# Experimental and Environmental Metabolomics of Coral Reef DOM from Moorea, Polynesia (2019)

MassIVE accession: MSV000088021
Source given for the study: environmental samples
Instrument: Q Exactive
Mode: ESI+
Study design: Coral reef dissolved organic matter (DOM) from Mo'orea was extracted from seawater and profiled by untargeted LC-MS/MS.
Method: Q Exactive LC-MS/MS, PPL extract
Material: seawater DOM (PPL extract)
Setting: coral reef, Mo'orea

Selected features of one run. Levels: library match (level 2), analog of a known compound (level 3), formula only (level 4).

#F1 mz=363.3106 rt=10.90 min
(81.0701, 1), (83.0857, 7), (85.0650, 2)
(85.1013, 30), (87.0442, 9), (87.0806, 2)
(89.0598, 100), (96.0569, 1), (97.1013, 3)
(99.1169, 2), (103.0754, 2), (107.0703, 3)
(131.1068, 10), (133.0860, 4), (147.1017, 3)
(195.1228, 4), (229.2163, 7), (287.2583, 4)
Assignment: Ion C20H43O5+, likely [M+H]+ of C20H42O5; structure open. Class: Organooxygen compounds. Estimated probability 0.98.

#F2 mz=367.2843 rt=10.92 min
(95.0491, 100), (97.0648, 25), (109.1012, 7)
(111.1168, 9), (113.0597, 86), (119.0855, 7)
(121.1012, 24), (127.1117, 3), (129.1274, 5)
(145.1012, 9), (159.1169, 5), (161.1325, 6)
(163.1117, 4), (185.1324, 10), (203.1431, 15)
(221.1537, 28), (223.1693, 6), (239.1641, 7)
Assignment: The ion is C22H39O4+. Estimated probability 0.95.

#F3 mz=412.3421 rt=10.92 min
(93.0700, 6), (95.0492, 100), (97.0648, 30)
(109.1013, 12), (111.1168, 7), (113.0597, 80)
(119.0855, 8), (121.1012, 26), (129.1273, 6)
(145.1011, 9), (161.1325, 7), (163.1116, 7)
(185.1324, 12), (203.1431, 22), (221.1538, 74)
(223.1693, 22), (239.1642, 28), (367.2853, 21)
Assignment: The ion is C24H46NO4+. Estimated probability 0.92.

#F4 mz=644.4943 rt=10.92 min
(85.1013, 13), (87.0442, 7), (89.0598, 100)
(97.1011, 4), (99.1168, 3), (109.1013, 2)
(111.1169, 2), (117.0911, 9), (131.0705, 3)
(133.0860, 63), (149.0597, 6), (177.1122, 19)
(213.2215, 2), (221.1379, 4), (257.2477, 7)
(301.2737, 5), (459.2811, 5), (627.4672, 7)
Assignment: Level 3: related to the [M+NH4]+ ion of Polidocanol, CCCCCCCCCCCCOCCOCCOCCOCCOCCOCCOCCOCCOCCO, with +C2H4O (+44.0262 Da). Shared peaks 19, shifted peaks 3. So [M+NH4]+ of C32H66O11. The formula is firmer than the structure.

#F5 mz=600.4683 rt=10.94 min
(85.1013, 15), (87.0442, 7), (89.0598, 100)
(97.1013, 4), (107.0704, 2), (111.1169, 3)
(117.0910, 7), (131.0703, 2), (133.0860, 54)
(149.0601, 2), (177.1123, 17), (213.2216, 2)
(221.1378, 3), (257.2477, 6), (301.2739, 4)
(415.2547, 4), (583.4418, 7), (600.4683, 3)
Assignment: Ion C30H66NO10+, likely [M+NH4]+ of C30H62O10; structure open. Class: Organooxygen compounds. Estimated probability 0.97.
Chance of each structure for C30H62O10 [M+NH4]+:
  CCCCCCCCCCOCC(C)OCC(C)OCCOCCOCCOCCOCCOCCOCCO, p=51%
  Polidocanol, CCCCCCCCCCCCOCCOCCOCCOCCOCCOCCOCCOCCOCCO, p=3%
  not listed, p=46%

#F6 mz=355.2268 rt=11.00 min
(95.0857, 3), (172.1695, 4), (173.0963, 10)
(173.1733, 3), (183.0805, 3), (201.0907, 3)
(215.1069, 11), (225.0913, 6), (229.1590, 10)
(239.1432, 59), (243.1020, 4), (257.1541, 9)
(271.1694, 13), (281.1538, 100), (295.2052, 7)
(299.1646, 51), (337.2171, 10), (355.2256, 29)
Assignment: The ion is C23H31O3+. Estimated probability 1.00.

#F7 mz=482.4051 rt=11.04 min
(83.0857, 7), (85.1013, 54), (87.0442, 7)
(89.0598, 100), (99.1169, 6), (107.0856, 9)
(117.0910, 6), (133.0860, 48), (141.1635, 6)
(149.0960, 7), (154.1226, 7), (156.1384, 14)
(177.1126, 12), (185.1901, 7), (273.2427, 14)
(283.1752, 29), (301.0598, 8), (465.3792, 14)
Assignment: Ion C25H56NO7+, likely [M+NH4]+ of C25H52O7; structure open. Class: Organooxygen compounds. Estimated probability 0.90.
Chance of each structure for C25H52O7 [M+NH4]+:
  CCCCCCCCCCCCCOCCOCCOCCOCCOCCOCCO, p=30%
  CC(C)CCCCCCCCCCOCCOCCOCCOCCOCCOCCO, p=9%
  not listed, p=61%

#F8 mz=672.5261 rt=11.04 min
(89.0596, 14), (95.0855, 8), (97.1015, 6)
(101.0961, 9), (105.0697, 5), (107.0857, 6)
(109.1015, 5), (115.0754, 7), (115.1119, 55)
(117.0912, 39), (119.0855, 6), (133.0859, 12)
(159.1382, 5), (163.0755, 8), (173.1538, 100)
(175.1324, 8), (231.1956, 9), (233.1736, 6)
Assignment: Ion C34H74NO11+, likely [M+NH4]+ of C34H70O11; structure open. Class: Organooxygen compounds. Estimated probability 0.93.
Chance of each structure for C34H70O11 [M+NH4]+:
  CCCCOC(C)COC(C)COC(C)COC(C)COC(C)COC(C)COC(C)COC(C)COC(C)COC(C)CO, p=15%
  CCCCOCC(C)OCC(C)OCC(C)OCC(C)OCC(C)OCC(C)OCC(C)OCC(C)OCC(C)OCC(C)O (in silico), p=12%
  not listed, p=73%

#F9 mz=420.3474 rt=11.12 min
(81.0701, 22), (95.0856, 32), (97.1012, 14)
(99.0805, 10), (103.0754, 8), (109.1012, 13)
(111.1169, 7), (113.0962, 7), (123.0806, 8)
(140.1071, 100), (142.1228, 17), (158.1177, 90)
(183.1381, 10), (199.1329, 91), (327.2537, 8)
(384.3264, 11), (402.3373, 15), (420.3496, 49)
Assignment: Ion C26H46NO3+, likely [M+H]+ of C26H45NO3; structure open. Estimated probability 0.88.

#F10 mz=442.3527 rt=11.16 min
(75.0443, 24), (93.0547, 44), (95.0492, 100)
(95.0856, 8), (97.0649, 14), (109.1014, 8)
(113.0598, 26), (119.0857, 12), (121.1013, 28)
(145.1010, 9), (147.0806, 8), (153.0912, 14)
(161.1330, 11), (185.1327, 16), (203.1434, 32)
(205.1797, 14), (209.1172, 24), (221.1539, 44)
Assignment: The ion is C25H48NO5+. Estimated probability 0.98.

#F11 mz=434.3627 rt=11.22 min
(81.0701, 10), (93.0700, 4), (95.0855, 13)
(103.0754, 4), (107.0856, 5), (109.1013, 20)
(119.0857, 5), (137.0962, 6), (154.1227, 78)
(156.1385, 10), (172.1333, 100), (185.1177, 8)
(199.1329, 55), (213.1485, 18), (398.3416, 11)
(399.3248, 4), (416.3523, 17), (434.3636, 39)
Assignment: The ion is C27H48NO3+. Estimated probability 0.99.

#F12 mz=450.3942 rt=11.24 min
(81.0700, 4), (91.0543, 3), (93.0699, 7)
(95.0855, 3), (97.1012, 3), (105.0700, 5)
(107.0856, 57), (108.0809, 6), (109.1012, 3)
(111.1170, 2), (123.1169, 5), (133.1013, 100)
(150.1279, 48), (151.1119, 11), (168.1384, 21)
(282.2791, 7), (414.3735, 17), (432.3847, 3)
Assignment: Ion C28H52NO3+, likely [M+H]+ of C28H51NO3; structure open. Estimated probability 0.87.

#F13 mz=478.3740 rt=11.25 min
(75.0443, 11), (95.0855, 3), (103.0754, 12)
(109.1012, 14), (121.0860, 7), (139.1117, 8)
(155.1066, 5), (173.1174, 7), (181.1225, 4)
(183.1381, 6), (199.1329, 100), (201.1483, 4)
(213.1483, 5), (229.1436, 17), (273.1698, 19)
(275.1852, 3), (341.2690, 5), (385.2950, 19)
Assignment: Ion C25H52NO7+, likely [M+NH4]+ of C25H48O7; structure open. Estimated probability 0.93.

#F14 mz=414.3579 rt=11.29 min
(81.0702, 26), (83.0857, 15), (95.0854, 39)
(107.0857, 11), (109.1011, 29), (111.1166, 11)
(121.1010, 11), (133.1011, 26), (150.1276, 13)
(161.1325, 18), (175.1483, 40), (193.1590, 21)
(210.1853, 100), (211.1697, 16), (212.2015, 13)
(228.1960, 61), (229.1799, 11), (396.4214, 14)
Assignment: Best ion formula, uncertain: C24H48NO4+. Estimated probability 0.85.

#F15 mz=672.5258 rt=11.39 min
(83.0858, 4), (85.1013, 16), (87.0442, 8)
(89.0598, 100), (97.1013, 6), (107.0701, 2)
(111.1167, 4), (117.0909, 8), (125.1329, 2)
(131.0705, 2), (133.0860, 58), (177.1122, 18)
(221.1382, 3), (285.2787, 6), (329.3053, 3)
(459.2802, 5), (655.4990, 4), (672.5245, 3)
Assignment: Ion C34H74NO11+, likely [M+NH4]+ of C34H70O11; structure open. Class: Organooxygen compounds. Estimated probability 0.98.
Chance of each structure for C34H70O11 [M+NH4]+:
  CCCCCCCCCCCCCCOCCOCCOCCOCCOCCOCCOCCOCCOCCOCCO, p=50%
  not listed, p=50%

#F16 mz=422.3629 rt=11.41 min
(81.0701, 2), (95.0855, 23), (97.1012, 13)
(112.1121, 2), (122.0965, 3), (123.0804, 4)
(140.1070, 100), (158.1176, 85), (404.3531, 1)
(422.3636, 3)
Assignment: Ion C26H48NO3+, likely [M+H]+ of C26H47NO3; structure open. Estimated probability 0.81.

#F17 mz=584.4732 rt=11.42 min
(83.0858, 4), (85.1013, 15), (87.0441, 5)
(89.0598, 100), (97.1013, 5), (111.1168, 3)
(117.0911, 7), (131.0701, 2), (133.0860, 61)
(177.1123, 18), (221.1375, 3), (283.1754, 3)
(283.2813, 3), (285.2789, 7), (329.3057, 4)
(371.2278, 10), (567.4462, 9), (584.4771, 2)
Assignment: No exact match. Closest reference: Polidocanol, CCCCCCCCCCCCOCCOCCOCCOCCOCCOCCOCCOCCOCCO ([M+NH4]+ 600.4681), shifted by -15.9949 (-O). (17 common, 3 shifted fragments) Ion C30H66NO9+, neutral C30H62O9. Probably one oxygen fewer (a deoxy form); the site is not known. Treat the relationship as a lead only.

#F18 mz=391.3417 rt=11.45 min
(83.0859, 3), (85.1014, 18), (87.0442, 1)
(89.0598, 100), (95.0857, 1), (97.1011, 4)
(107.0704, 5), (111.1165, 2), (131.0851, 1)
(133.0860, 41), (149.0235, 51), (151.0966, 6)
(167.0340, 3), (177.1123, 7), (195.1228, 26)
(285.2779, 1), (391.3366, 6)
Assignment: The ion is C22H47O5+. Class: Organooxygen compounds. Estimated probability 1.00.

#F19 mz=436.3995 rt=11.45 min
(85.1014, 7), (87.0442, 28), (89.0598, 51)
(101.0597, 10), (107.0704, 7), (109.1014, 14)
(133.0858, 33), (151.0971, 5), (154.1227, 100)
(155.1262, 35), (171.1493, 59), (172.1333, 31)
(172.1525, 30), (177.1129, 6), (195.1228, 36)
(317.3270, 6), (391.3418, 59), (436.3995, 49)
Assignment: The ion is C24H54NO5+. Estimated probability 0.98.

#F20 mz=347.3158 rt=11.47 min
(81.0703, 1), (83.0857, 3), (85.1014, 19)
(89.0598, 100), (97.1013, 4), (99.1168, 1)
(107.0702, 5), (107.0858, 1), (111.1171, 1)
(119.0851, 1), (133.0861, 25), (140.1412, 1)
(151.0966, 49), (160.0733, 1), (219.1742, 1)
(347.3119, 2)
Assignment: The ion is C20H43O4+. Class: Organooxygen compounds. Estimated probability 1.00.

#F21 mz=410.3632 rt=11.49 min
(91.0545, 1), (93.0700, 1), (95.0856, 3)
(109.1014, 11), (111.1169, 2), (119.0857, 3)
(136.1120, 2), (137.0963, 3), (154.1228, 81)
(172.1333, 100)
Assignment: Ion C25H48NO3+, likely [M+H]+ of C25H47NO3; structure open. Estimated probability 0.95.
Chance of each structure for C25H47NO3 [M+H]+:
  CCCCCCCCCCCCCCCC(=O)NCC1(CC(=O)O)CCCCC1 (in silico), p=15%
  2-(hexadecanoylamino)-6-methyl-5-methylideneheptanoic acid, C=C(CCC(NC(=O)CCCCCCCCCCCCCCC)C(=O)O)C(C)C, p=5%
  not listed, p=80%

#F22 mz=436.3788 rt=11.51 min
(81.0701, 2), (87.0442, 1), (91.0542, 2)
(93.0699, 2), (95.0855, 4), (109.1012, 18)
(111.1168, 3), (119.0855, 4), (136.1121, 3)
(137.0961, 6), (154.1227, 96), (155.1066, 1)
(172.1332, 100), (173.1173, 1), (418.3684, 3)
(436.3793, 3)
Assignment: Level 3: related to FA 18:1 amide of gamma-aminobutyric acid, with +C5H8 (+68.0626 Da). (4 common, 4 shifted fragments) Formula C27H49NO3, [M+H]+. The scaffold is a hypothesis.

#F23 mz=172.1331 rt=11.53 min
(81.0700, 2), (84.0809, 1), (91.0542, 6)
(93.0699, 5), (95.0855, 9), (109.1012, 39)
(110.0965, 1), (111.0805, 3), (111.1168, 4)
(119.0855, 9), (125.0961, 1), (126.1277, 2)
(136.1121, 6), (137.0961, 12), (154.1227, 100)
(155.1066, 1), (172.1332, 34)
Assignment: Putatively gabapentin (C9H17NO2, [M+H]+): NCC1(CC(=O)O)CCCCC1 Possibly an in-source product of F21.

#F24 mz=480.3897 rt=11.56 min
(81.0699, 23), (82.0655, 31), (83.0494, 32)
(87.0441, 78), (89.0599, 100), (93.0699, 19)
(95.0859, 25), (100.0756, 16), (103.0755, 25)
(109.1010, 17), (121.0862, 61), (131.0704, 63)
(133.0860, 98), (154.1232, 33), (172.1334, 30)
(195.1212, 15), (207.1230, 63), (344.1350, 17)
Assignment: The ion is C25H54NO7+. Estimated probability 0.96.

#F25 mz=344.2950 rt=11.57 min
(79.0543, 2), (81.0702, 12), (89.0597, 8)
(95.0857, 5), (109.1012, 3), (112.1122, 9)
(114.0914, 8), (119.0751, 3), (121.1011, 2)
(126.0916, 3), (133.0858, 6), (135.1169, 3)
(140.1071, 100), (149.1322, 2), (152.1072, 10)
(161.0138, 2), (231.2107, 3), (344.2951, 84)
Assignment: Best ion formula, uncertain: C23H38NO+. Estimated probability 0.73.
Chance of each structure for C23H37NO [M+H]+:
  CC(C)=CCCC(C)=CCCC(C)=CCCC(C)=CC1=NC(C)CO1, p=24%
  not listed, p=76%

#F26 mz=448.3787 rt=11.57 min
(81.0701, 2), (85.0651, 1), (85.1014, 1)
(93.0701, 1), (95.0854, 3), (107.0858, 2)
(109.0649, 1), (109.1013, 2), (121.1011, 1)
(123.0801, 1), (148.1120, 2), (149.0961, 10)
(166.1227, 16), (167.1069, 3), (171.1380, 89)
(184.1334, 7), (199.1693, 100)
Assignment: Best ion formula, uncertain: C28H50NO3+. Estimated probability 0.81.

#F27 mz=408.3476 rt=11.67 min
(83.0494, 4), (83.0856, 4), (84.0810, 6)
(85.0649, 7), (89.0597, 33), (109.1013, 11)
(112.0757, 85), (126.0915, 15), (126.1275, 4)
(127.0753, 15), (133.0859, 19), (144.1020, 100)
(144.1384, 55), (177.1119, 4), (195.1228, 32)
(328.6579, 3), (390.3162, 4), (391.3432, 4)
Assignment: The ion is C25H46NO3+. Estimated probability 0.93.

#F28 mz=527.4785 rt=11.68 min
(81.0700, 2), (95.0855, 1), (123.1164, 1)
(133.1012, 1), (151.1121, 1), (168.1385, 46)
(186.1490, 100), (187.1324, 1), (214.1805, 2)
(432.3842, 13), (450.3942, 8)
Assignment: The ion is C31H63N2O4+. Estimated probability 0.99.

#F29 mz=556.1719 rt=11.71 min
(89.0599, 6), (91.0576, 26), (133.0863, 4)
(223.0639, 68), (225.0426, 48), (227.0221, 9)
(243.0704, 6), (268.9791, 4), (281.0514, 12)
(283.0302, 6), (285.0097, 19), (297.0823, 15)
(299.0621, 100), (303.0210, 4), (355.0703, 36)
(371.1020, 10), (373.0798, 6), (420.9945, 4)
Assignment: Unassigned.
